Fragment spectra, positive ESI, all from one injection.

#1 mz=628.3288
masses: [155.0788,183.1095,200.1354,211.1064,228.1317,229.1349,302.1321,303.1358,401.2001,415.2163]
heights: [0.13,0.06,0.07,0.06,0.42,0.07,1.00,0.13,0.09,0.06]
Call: C27H46N7O10+; most likely C27H45N7O10 as [M+H]+. No structure assigned. (p = 0.99). Retention time: 2.9 min.
Peak assignments: 228.1317 = C8H16N6O2+• | 211.1064 = C10H15N2O3+ | 183.1095 = C4H15N4O4+ | 155.0788 = C5H9N5O+•

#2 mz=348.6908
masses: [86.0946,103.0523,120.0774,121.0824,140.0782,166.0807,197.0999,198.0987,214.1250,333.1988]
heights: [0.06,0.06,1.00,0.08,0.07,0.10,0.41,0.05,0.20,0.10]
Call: No annotation. Retention time: 3.7 min.

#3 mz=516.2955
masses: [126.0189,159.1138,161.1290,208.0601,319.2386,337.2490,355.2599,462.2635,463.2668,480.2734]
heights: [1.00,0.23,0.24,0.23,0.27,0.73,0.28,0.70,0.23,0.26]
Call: taurohyocholic acid, C26H45NO7S, [M+H]+, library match (level 2). SMILES CC(CCC(=O)NCCS(=O)(=O)O)C1CCC2C3C(O)C(O)C4CC(O)CCC4(C)C3CCC12C. Class: Lipids and lipid-like molecules / Steroids and steroid derivatives. Retention time: 3.9 min.
Peak assignments: 480.2734 = C26H42NO5S+ (loss of 2 H2O) | 355.2599 = C24H35O2+ (loss of C2H11NO5S) | 208.0601 = C10H10NO4+ | 126.0189 = C5H4NO3+

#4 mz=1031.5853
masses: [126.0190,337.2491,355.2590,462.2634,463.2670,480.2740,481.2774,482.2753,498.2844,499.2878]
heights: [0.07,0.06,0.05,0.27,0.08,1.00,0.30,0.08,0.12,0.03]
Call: The ion is C52H91N2O14S2+. Class: Steroids and steroid derivatives. (p = 1.00). Retention time: 4.0 min.
Possible structures for C26H45NO7S [2M+H]+ (probability): taurohyocholic acid, CC(CCC(=O)NCCS(=O)(=O)O)C1CCC2C3C(O)C(O)C4CC(O)CCC4(C)C3CCC12C: 30% | not listed: 70%
Peak assignments: 355.2590 = C19H35N2O4+ | 126.0190 = C5H4NO3+

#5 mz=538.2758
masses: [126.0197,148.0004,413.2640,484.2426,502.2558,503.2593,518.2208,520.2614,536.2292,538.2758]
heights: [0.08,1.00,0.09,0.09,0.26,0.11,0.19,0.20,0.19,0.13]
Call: C26H45NNaO7S+; most likely C26H45NO7S as [M+Na]+. No structure assigned. Class: Steroids and steroid derivatives. (p = 0.99). Retention time: 4.0 min.
Possible structures for C26H45NO7S [M+Na]+ (probability): taurohyocholic acid, CC(CCC(=O)NCCS(=O)(=O)O)C1CCC2C3C(O)C(O)C4CC(O)CCC4(C)C3CCC12C: 30% | CC(CCC(=O)NCCS(=O)(=O)O)C1CCC2C3C(O)CC4CC(O)CCC4(C)C3C(O)CC12C: 4% | CC(CCC(=O)NCCS(=O)(=O)O)C1CCC2C3CC(O)C4CC(O)CCC4(C)C3CC(O)C12C: 4% | not listed: 62%
Peak assignments: 538.2758 = precursor | 413.2640 = C24H38NaO4+ (loss of C2H7NO3S) | 148.0004 = C5H3NNaO3+

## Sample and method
Organism: Mus musculus
Mass spectrometer: impact
Method: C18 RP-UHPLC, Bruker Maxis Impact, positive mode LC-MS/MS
